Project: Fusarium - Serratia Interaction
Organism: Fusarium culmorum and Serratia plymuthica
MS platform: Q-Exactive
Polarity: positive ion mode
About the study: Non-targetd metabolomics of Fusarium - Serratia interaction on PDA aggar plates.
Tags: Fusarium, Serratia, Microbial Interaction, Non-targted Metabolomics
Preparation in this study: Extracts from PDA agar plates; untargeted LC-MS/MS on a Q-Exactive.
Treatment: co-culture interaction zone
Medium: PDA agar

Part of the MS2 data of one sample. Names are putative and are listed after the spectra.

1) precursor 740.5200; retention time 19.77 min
LARGE [over 15%] | 81.070 [C6H9+] 95.086 [C7H11+] 120.966 164.009 599.504 [C39H67O4+]
SMALL [up to 15%] | 93.070 [C7H9+] 97.102 [C7H13+] 109.101 [C8H13+] 123.117 [C9H15+] 171.139 [C10H19O2+] 306.279 [C20H36NO+] 599.592 697.480 [C39H70O8P+ (C2H5N lost)] 740.515 [precursor]
2) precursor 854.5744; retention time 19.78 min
LARGE [over 15%] | 95.086 [C7H11+] 577.520 [C37H69O4+]
SMALL [up to 15%] | 81.070 [C6H9+] 83.086 [C6H11+] 109.101 [C8H13+]
3) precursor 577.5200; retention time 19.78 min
LARGE [over 15%] | 81.070 [C6H9+] 83.086 [C6H11+] 85.101 [C6H13+] 95.086 [C7H11+] 97.101 [C7H13+] 109.101 [C8H13+] 577.521 [precursor]
SMALL [up to 15%] | 79.055 [C6H7+] 83.117 93.070 [C7H9+] 107.085 [C8H11+] 111.117 [C8H15+] 121.102 [C9H13+] 123.117 [C9H15+] 135.117 [C10H15+] 239.238 [C16H31O+] 246.811 265.253 [C18H33O+] 344.655
4) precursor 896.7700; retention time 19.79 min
LARGE [over 15%] | 81.070 [C6H9+] 93.070 [C7H9+] 95.086 [C7H11+] 109.101 [C8H13+] 121.101 [C9H13+] 599.505 [C39H67O4+]
SMALL [up to 15%] | 79.055 [C6H7+] 83.086 [C6H11+] 91.054 [C7H7+] 105.070 [C8H9+] 107.085 [C8H11+] 119.086 [C9H11+] 123.117 [C9H15+] 133.102 [C10H13+] 135.117 [C10H15+] 137.133 [C10H17+] 147.117 [C11H15+] 149.133 [C11H17+] 263.237 [C18H31O+] 597.488 [C39H65O4+] 601.515
5) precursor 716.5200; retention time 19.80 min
LARGE [over 15%] | 81.070 [C6H9+] 95.086 [C7H11+] 109.101 [C8H13+] 575.504 [C37H67O4+] 601.521
SMALL [up to 15%] | 79.055 [C6H7+] 83.086 [C6H11+] 93.070 [C7H9+] 97.101 [C7H13+] 107.086 [C8H11+] 121.101 [C9H13+] 123.117 [C9H15+] 135.117 [C10H15+]
6) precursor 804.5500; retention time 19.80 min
LARGE [over 15%] | 86.097 [C5H12N+] 146.982 [C2H5NaO4P+] 621.486 745.478 [C41H71NaO8P+ (C3H9N lost)] 804.555 [precursor]
SMALL [up to 15%] | 81.070 [C6H9+] 95.086 [C7H11+] 461.205 [C23H35NaO6P+] 465.238 599.504 717.445 [C39H67NaO8P+ (C5H13N lost)]
7) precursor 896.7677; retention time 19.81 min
LARGE [over 15%] | 79.054 [C6H7+] 81.070 [C6H9+] 93.070 [C7H9+] 95.086 [C7H11+] 107.086 [C8H11+] 109.102 [C8H13+] 121.101 [C9H13+] 599.505 [C39H67O4+]
SMALL [up to 15%] | 83.086 [C6H11+] 105.070 [C8H9+] 123.117 [C9H15+] 133.101 [C10H13+] 135.117 [C10H15+] 337.274 [C21H37O3+] 599.416 601.516 [C39H69O4+]
8) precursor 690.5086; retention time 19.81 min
LARGE [over 15%] | 81.070 [C6H9+] 95.086 [C7H11+] 575.504
SMALL [up to 15%] | 79.054 [C6H7+] 83.086 [C6H11+] 85.102 [C6H13+] 93.070 [C7H9+] 97.101 [C7H13+] 109.101 [C8H13+] 123.117 [C9H15+] 155.011 [C3H8O5P+] 239.237 [C16H31O+] 313.273 [C19H37O3+] 549.490 [C35H65O4+]
9) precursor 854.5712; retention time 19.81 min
LARGE [over 15%] | 95.086 [C7H11+] 577.519 [C37H69O4+]
SMALL [up to 15%] | 81.070 [C6H9+] 83.086 [C6H11+] 97.101 [C7H13+] 109.101 [C8H13+] 111.117 [C8H15+]
10) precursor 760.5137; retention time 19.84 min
LARGE [over 15%] | 81.070 [C6H9+] 95.086 [C7H11+] 184.074 575.504 [C37H67O4+]
SMALL [up to 15%] | 83.086 [C6H11+] 85.101 [C6H13+] 86.097 93.070 [C7H9+] 97.101 [C7H13+] 109.101 [C8H13+] 121.101 [C9H13+] 123.117 [C9H15+] 185.077 186.078 313.274 [C19H37O3+] 350.270 [C21H36NO3+]
11) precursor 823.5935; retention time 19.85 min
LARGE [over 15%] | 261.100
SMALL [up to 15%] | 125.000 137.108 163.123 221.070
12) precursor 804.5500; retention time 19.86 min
LARGE [over 15%] | 86.097 [C5H12N+] 146.982 [C2H5NaO4P+] 621.486 745.478 [C41H71NaO8P+ (C3H9N lost)] 804.553 [precursor]
SMALL [up to 15%] | 81.070 [C6H9+] 95.086 [C7H11+] 109.101 [C8H13+] 599.504
13) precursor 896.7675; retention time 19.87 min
LARGE [over 15%] | 81.070 [C6H9+] 93.070 [C7H9+] 95.086 [C7H11+] 109.101 [C8H13+] 599.504 [C39H67O4+]
SMALL [up to 15%] | 79.055 [C6H7+] 83.086 [C6H11+] 91.054 [C7H7+] 107.086 [C8H11+] 121.102 [C9H13+] 123.117 [C9H15+] 135.117 [C10H15+] 161.133 [C12H17+] 263.238 [C18H31O+] 601.519 [C39H69O4+]
14) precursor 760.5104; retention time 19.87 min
LARGE [over 15%] | 81.070 [C6H9+] 95.086 [C7H11+] 184.074 575.504 [C37H67O4+]
SMALL [up to 15%] | 79.055 [C6H7+] 83.086 [C6H11+] 85.101 [C6H13+] 86.097 93.070 [C7H9+] 97.101 [C7H13+] 109.101 [C8H13+] 123.117 [C9H15+] 125.000 185.077 186.078
15) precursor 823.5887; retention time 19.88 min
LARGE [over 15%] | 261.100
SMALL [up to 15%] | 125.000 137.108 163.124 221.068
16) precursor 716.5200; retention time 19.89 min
LARGE [over 15%] | 81.070 [C6H9+] 95.086 [C7H11+] 575.504 [C37H67O4+]
SMALL [up to 15%] | 79.055 [C6H7+] 83.086 [C6H11+] 85.101 [C6H13+] 93.070 [C7H9+] 97.101 [C7H13+] 107.086 [C8H11+] 109.101 [C8H13+] 121.101 [C9H13+] 123.117 [C9H15+] 135.117 [C10H15+] 601.519
17) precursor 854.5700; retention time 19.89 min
LARGE [over 15%] | 95.086 [C7H11+] 577.519 [C37H69O4+]
SMALL [up to 15%] | 81.070 [C6H9+] 83.086 [C6H11+] 86.097 184.073 [C5H15NO4P+] 577.436 [C31H61O9+]
18) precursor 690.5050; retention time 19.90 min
LARGE [over 15%] | 81.070 [C6H9+] 95.086 [C7H11+] 575.504
SMALL [up to 15%] | 83.086 [C6H11+] 85.101 [C6H13+] 109.101 [C8H13+] 123.117 [C9H15+] 155.011 [C3H8O5P+] 239.238 [C16H31O+] 263.236 [C18H31O+]

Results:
1 (740.5200): PE 36:4, C41H74NO8P, [M+H]+; phosphatidylethanolamine by its class-specific fragments.
2 (854.5744): Level 3: PI 34:1 | C43H81O13P | [M+NH4]+.
3 (577.5200): Composition C37H69O4+; not identified further. Likely class: Glycerolipids.
4 (896.7700): Lipid: TG 54:6 (C57H98O6, [M+NH4]+).
5 (716.5200): [M+H]+ of PE 34:2, C39H74NO8P (rule-based lipid annotation).
6 (804.5500): Composition C44H80NNaO8P+; not identified further. Likely class: Glycerophospholipids.
7 (896.7677): Level 3: TG 54:6 | C57H98O6 | [M+NH4]+. Sum composition; the individual chains are not resolved.
8 (690.5086): Composition C37H73NO8P+; not identified further. Likely class: Glycerophospholipids.
9 (854.5712): PI 34:1, C43H81O13P, [M+NH4]+; phosphatidylinositol by its class-specific fragments.
10 (760.5137): PS 34:2, C40H74NO10P, [M+H]+; phosphatidylserine by its class-specific fragments.
11 (823.5935): Not annotated.
12 (804.5500): Composition C44H80NNaO8P+; not identified further. Likely class: Glycerophospholipids.
13 (896.7675): [M+NH4]+ of TG 54:6, C57H98O6 (rule-based lipid annotation).
14 (760.5104): Level 3: PS 34:2 | C40H74NO10P | [M+H]+.
15 (823.5887): Unassigned.
16 (716.5200): phosphatidylethanolamine; PE 34:2; C39H74NO8P; [M+H]+.
17 (854.5700): Ion C43H85NO13P+, likely [M+NH4]+ of C43H81O13P; structure open. Likely class: Glycerophospholipids.
18 (690.5050): Composition C37H73NO8P+; not identified further.
